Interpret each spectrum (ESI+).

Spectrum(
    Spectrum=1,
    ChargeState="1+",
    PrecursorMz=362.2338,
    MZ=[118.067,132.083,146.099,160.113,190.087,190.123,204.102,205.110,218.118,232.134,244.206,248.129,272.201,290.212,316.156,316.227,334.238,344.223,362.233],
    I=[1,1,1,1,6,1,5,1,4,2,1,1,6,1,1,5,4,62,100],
    label=["","","","","C11H12NO2+ (loss of C10H20O2)","","C12H14NO2+ (loss of C9H18O2)","","C13H16NO2+ (loss of C8H16O2)","","","","C18H26NO+ (loss of C3H6O3)","","","C20H30NO2+ (loss of CH2O2)","C20H32NO3+ (loss of CO)","C21H30NO3+ (loss of H2O)","precursor"]
)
The ion is C21H32NO4+. (p = 1.00). Elutes at 557 s.

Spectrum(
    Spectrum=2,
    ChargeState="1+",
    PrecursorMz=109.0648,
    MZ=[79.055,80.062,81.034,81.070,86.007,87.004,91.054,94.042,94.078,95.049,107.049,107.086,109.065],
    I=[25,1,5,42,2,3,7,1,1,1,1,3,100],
    label=["C6H7+ (loss of CH2O)","","C5H5O+ (loss of C2H4)","C6H9+ (loss of CO)","","","C7H7+ (loss of H2O)","","","","","","precursor"]
)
The ion is C7H9O+. (p = 1.00). Elutes at 582 s.

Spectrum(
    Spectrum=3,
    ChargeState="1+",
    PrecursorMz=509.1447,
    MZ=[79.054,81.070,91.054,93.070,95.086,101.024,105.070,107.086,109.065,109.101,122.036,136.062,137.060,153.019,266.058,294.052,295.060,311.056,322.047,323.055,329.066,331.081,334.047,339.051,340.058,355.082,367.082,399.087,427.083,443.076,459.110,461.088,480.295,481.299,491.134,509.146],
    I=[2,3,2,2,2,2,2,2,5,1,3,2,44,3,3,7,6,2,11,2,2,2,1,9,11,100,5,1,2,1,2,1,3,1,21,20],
    label=["","","","","","","","","C7H9O+","","","","C8H9O2+","","","","C17H11O5+","","C18H10O6+•","","","","","C18H11O7+ (loss of C9H14O3)","C18H12O7+•","C19H15O7+ (loss of C8H10O3)","C20H15O7+ (loss of C7H10O3)","","","","","","","","C27H23O9+ (loss of H2O)","precursor"]
)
The ion is C27H25O10+. (p = 0.98). Elutes at 575 s.

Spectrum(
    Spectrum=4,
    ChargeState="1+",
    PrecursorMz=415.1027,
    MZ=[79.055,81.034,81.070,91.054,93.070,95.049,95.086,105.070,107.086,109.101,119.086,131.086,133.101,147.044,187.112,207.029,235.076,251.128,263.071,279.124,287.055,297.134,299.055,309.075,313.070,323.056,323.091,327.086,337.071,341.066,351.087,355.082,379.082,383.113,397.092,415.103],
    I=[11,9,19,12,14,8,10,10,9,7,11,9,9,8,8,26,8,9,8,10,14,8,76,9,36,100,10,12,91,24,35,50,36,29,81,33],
    label=["C6H7+","C5H5O+","C6H9+","C7H7+","C7H9+","C6H7O+","C7H11+","C8H9+","C8H11+","","C9H11+","C10H11+","","C9H7O2+","C13H15O+","C10H7O5+","C16H11O2+ (loss of C5H8O7)","","C17H11O3+ (loss of C4H8O6)","","C15H11O6+ (loss of C6H8O3)","","C16H11O6+ (loss of C5H8O3)","C18H13O5+ (loss of C3H6O4)","C17H13O6+ (loss of C4H6O3)","C18H11O6+ (loss of C3H8O3)","C19H15O5+ (loss of C2H4O4)","C18H15O6+ (loss of C3H4O3)","C19H13O6+ (loss of C2H6O3)","C18H13O7+ (loss of C3H6O2)","C20H15O6+ (loss of CH2O2 + H2O)","C19H15O7+ (loss of C2H4O2)","C21H15O7+ (loss of 2 H2O)","","C21H17O8+ (loss of H2O)","precursor"]
)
The ion is C21H19O9+. (p = 1.00). Elutes at 584 s.

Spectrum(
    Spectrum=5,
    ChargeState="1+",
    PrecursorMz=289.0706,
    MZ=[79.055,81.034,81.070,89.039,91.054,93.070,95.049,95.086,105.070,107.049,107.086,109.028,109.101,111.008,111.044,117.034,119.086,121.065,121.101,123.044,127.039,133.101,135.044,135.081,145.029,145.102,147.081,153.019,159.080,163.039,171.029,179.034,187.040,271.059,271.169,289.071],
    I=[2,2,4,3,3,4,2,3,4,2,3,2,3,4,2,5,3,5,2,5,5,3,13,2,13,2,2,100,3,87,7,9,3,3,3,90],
    label=["","","","","","C7H9+ (loss of C8H4O6)","","","","","","","","","","C8H5O+ (loss of C7H8O5)","","C8H9O+ (loss of C7H4O5)","","C7H7O2+ (loss of C8H6O4)","C6H7O3+ (loss of C9H6O3)","","C8H7O2+ (loss of C7H6O4)","","C9H5O2+ (loss of C6H8O4)","","","C7H5O4+ (loss of C8H8O2)","","C9H7O3+ (loss of C6H6O3)","C7H7O5+ (loss of C8H6O)","C9H7O4+ (loss of C6H6O2)","","","","precursor"]
)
Ion C15H13O6+, likely [M+H]+ of C15H12O6; structure open. (p = 1.00). Elutes at 569 s.
Ranked candidates for C15H12O6 [M+H]+: Eriodictyol, O=C1CC(c2ccc(O)c(O)c2)Oc2cc(O)cc(O)c21: 0.08 | 2',3,4,4',6'-pentahydroxychalcone, O=C(C=Cc1ccc(O)c(O)c1)c1c(O)cc(O)cc1O: 0.05 | other: 0.87

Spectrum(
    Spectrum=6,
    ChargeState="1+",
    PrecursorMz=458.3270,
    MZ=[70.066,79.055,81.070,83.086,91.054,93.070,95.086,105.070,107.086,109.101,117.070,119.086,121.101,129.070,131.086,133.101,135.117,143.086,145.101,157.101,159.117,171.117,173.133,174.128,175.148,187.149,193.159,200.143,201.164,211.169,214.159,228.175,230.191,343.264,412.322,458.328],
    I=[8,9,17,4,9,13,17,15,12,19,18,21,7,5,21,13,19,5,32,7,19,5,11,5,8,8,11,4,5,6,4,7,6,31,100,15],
    label=["C4H8N+","C6H7+","C6H9+","C6H11+","C7H7+","C7H9+","C7H11+","C8H9+","C8H11+","C8H13+","C9H9+","C9H11+","","C10H9+","C10H11+","","C10H15+","C11H11+","C11H13+","C12H13+","C12H15+","C13H15+","C13H17+","C12H16N+","C13H19+","C14H19+","C13H21O+","C14H18N+","C15H21+","C13H23O2+","C15H20N+","C16H22N+","C16H24N+","C23H35O2+ (loss of C5H9NO2)","C27H42NO2+ (loss of CH2O2)","precursor"]
)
The ion is C28H44NO4+. (p = 0.94). Elutes at 579 s.

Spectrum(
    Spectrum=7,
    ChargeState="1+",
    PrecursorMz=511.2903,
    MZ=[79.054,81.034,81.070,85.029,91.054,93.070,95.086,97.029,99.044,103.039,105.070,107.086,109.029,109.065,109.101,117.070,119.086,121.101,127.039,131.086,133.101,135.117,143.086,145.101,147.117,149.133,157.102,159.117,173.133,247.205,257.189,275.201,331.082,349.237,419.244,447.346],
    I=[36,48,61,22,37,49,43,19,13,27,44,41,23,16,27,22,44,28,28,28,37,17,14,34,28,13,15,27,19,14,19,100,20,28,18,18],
    label=["C6H7+","C5H5O+","C6H9+","C4H5O2+","C7H7+","C7H9+","C7H11+","C5H5O2+","C5H7O2+","C4H7O3+","C8H9+","C8H11+","C6H5O2+","C7H9O+","C8H13+","C9H9+","C9H11+","","C6H7O3+","C10H11+","","C10H15+","C11H11+","C11H13+","C11H15+","C11H17+","C12H13+","C12H15+","C13H17+","C17H27O+","C18H25O+","C18H27O2+","","C21H33O4+ (loss of C6H10O5)","C24H35O6+ (loss of C3H8O3)",""]
)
The ion is C27H43O9+. (p = 0.93). Elutes at 590 s.

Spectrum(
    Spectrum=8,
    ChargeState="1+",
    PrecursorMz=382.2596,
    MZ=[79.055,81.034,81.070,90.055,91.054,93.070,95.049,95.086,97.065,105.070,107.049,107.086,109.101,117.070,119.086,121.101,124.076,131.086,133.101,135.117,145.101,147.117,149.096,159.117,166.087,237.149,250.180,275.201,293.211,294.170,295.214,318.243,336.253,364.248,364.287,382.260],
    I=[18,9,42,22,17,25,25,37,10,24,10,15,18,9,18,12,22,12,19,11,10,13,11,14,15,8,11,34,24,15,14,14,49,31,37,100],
    label=["C6H7+","C5H5O+","C6H9+","C3H8NO2+","C7H7+","C7H9+","C6H7O+","C7H11+","C6H9O+","C8H9+","C7H7O+","C8H11+","C8H13+","C9H9+","C9H11+","","C7H10NO+","C10H11+","","C10H15+","C11H13+","C11H15+","C10H13O+","C12H15+","C9H12NO2+","C14H21O3+ (loss of C7H15NO2)","C15H24NO2+ (loss of C6H12O3)","C18H27O2+ (loss of C3H9NO3)","C18H29O3+ (loss of C3H7NO2)","C16H24NO4+ (loss of C5H12O)","C17H29NO3+•","C20H32NO2+ (loss of CH2O2 + H2O)","C20H34NO3+ (loss of CH2O2)","C21H34NO4+ (loss of H2O)","","precursor"]
)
Ion formula probably C21H36NO5+. (p = 0.78). Elutes at 568 s.

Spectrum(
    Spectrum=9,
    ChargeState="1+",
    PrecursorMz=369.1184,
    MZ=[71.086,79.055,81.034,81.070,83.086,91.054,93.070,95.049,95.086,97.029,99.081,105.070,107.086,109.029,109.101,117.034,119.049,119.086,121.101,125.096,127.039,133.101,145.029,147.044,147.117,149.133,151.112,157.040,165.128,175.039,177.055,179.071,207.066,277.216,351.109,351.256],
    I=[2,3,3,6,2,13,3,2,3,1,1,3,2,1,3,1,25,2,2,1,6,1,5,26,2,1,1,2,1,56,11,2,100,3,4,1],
    label=["","","","","","C7H7+","C7H9+","","","","","","","","","C8H5O+","C8H7O+","C9H11+","","","","","","C9H7O2+","","","","","","C10H7O3+ (loss of C7H14O6)","C10H9O3+ (loss of C7H12O6)","C10H11O3+ (loss of C7H10O6)","C11H11O4+ (loss of C6H10O5)","","",""]
)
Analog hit: Sinapoyl malate | COc1cc(C=CC(=O)OC(CC(=O)O)C(=O)O)cc(OC)c1O | [M+H]+ | delta +28.0313 | +C2H4. So [M+H]+ of C17H20O9. The formula is firmer than the structure. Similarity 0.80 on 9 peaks. Elutes at 573 s.

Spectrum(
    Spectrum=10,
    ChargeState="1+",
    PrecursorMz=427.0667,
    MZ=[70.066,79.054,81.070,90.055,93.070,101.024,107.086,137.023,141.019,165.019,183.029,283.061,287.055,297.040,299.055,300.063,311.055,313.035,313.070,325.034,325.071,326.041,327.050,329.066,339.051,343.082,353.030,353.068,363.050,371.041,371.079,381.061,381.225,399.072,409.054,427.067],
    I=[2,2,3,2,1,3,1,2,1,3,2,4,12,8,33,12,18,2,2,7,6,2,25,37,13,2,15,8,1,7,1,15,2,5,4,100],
    label=["","C6H7+","","","","C4H5O3+","","C7H5O3+","","C8H5O4+","C8H7O5+","C16H11O5+ (loss of C5H4O5)","C15H11O6+ (loss of C6H4O4)","C16H9O6+ (loss of C5H6O4)","C16H11O6+ (loss of C5H4O4)","C16H12O6+•","C17H11O6+ (loss of C4H4O4)","C16H9O7+ (loss of C5H6O3)","C17H13O6+ (loss of C4H2O4)","C17H9O7+ (loss of C4H6O3)","C18H13O6+ (loss of C3H2O4)","","C17H11O7+ (loss of C4H4O3)","C17H13O7+ (loss of C4H2O3)","C18H11O7+ (loss of C3H4O3)","C18H15O7+ (loss of C3O3)","","","","C18H11O9+ (loss of C3H4O)","","C20H13O8+ (loss of CH2O2)","","C20H15O9+ (loss of CO)","","precursor"]
)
The ion is C21H15O10+. (p = 1.00). Elutes at 555 s.

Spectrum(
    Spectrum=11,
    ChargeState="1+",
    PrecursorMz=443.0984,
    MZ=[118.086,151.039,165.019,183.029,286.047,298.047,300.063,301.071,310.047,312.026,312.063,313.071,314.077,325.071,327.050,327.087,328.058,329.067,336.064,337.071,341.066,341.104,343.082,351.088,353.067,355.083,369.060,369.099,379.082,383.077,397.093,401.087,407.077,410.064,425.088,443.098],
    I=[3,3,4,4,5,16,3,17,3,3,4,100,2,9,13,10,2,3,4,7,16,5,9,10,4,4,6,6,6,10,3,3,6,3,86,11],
    label=["","","C8H5O4+","","","C16H10O6+•","","C16H13O6+ (loss of C6H6O4)","","","","C17H13O6+ (loss of C5H6O4)","","C18H13O6+ (loss of C4H6O4)","C17H11O7+ (loss of C5H8O3)","C18H15O6+ (loss of C4H4O4)","","","","C19H13O6+ (loss of C3H6O4)","C18H13O7+ (loss of C4H6O3)","C19H17O6+ (loss of C3H2O4)","C18H15O7+ (loss of C4H4O3)","C20H15O6+ (loss of C2H4O4)","","C19H15O7+ (loss of C3H4O3)","C19H13O8+ (loss of C3H6O2)","C20H17O7+ (loss of C2H2O3)","C21H15O7+ (loss of CH2O2 + H2O)","C20H15O8+ (loss of C2H4O2)","","","C22H15O8+ (loss of 2 H2O)","","C22H17O9+ (loss of H2O)","precursor"]
)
Ion C22H19O10+, likely [M+H]+ of C22H18O10; structure open. Class: Flavonoids. (p = 0.96). Elutes at 554 s.

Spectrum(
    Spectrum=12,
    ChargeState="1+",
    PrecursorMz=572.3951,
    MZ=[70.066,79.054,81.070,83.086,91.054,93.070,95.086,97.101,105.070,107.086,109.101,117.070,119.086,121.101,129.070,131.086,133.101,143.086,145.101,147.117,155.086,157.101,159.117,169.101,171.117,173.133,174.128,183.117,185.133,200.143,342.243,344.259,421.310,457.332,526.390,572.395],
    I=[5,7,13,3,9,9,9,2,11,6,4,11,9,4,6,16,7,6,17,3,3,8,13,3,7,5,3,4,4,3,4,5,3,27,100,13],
    label=["C4H8N+","C6H7+","C6H9+","","C7H7+","C7H9+","C7H11+","","C8H9+","C8H11+","","C9H9+","C9H11+","","C10H9+","C10H11+","","C11H11+","C11H13+","","","C12H13+","C12H15+","","C13H15+","C13H17+","","","C14H17+","","","C22H34NO2+","","C29H45O4+ (loss of C5H9NO2)","C33H52NO4+ (loss of CH2O2)","precursor"]
)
The ion is C34H54NO6+. (p = 0.93). Elutes at 584 s.

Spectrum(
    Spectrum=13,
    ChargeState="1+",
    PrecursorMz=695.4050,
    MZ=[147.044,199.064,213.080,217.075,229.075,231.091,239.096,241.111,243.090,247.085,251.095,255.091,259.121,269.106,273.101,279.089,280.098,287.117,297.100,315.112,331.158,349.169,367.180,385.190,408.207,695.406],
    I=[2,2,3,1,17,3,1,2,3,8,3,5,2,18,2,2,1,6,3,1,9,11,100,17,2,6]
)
Not annotated. Elutes at 580 s.

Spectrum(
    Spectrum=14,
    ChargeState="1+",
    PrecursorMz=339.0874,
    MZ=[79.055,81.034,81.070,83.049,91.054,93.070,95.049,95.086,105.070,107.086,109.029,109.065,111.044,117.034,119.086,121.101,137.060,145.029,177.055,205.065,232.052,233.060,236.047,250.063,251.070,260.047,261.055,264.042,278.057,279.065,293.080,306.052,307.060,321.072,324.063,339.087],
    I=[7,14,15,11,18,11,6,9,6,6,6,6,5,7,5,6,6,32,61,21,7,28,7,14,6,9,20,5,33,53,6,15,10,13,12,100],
    label=["C6H7+","C5H5O+","","C5H7O+","C7H7+","C7H9+","C6H7O+","","C8H9+","","C6H5O2+","C7H9O+","C6H7O2+","C8H5O+","","","C8H9O2+","C9H5O2+ (loss of C10H10O4)","C10H9O3+ (loss of C9H6O3)","C15H9O+ (loss of C4H6O5)","","C16H9O2+ (loss of C3H6O4)","C15H8O3+•","C16H10O3+•","C16H11O3+ (loss of C3H4O3)","","C17H9O3+ (loss of C2H6O3)","","C17H10O4+•","C17H11O4+ (loss of C2H4O2)","C18H13O4+ (loss of CH2O2)","C18H10O5+•","C18H11O5+ (loss of CH4O)","","C18H12O6+•","precursor"]
)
The ion is C19H15O6+. (p = 1.00). Elutes at 587 s.

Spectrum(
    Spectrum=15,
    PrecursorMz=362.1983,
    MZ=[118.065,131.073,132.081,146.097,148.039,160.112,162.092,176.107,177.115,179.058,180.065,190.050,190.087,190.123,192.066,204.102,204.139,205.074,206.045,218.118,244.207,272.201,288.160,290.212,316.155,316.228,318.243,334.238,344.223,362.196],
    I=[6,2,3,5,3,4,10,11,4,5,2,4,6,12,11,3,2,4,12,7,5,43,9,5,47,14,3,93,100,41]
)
Unassigned. Elutes at 559 s.

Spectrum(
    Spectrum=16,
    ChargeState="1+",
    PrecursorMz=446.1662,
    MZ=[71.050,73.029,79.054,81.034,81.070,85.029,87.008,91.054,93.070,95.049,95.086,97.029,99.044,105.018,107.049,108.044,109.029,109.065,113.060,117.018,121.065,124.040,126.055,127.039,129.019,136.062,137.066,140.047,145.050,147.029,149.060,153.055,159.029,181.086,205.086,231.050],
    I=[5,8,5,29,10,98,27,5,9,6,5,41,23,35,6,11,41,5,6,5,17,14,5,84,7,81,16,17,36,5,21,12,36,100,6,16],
    label=["C4H7O+","C3H5O2+","C6H7+","C5H5O+","C6H9+","C4H5O2+","C3H3O3+","C7H7+","C7H9+","C6H7O+","C7H11+","C5H5O2+","C5H7O2+","C3H5O4+","C7H7O+","","C6H5O2+","C7H9O+","C6H9O2+","C4H5O4+","C8H9O+","","","C6H7O3+","C5H5O4+","","","C7H8O3+•","C6H9O4+","C5H7O5+","C9H9O2+","C8H9O3+","C6H7O5+","C10H13O3+","C12H13O3+","C9H11O7+"]
)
Ion C19H28NO11+, likely [M+NH4]+ of C19H24O11; structure open. Class: Organooxygen compounds. (p = 0.97). Elutes at 583 s.
Ranked candidates for C19H24O11 [M+NH4]+: C=CCc1cc(OC)c(O)c(OC2OC(COC(=O)CC(=O)O)C(O)C(O)C2O)c1 (in silico): 0.11 | other: 0.89

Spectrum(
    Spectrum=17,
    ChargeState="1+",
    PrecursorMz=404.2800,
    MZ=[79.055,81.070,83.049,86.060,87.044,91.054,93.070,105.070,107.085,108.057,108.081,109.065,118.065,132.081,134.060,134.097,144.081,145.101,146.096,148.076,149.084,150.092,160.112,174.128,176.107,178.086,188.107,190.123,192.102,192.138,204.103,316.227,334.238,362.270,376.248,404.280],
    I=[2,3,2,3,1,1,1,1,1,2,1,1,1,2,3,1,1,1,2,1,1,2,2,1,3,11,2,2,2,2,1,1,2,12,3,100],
    label=["C6H7+","C6H9+","C5H7O+","C4H8NO+","C4H7O2+","C7H7+","C7H9+","C8H9+","C8H11+","C7H8O+•","C7H10N+","C7H9O+","C8H8N+","C9H10N+","C8H8NO+","C9H12N+","C10H10N+","C11H13+","C10H12N+","C9H10NO+","C9H11NO+•","C9H12NO+","C11H14N+","C12H16N+","C11H14NO+","C10H12NO2+","C12H14NO+","C12H16NO+","C11H14NO2+","C12H18NO+","C12H14NO2+","C20H30NO2+ (loss of C4H8O2)","C20H32NO3+ (loss of C4H6O)","C22H36NO3+ (loss of C2H2O)","C22H34NO4+ (loss of C2H4)","precursor"]
)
The ion is C24H38NO4+. (p = 0.97). Elutes at 583 s.

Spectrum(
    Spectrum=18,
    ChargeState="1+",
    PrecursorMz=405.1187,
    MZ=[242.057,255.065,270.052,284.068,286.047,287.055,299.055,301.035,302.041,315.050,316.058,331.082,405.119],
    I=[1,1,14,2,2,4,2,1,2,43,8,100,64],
    label=["","","C15H10O5+•","","","C15H11O6+ (loss of C5H10O3)","","","","C16H11O7+ (loss of C4H10O2)","","C17H15O7+ (loss of C3H6O2)","precursor"]
)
Ion C20H21O9+, likely [M+H]+ of C20H20O9; structure open. Class: Flavonoids. (p = 0.91). Elutes at 574 s.

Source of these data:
Study organism: Solanum lycopersicum
Mass spectrometer: Q Exactive
Sample: material: soil; method: Scherzo column, positive ESI, Q Exactive; extract: methanol-water (1:1)
Dataset: Tomato Endophyte Positive Mode
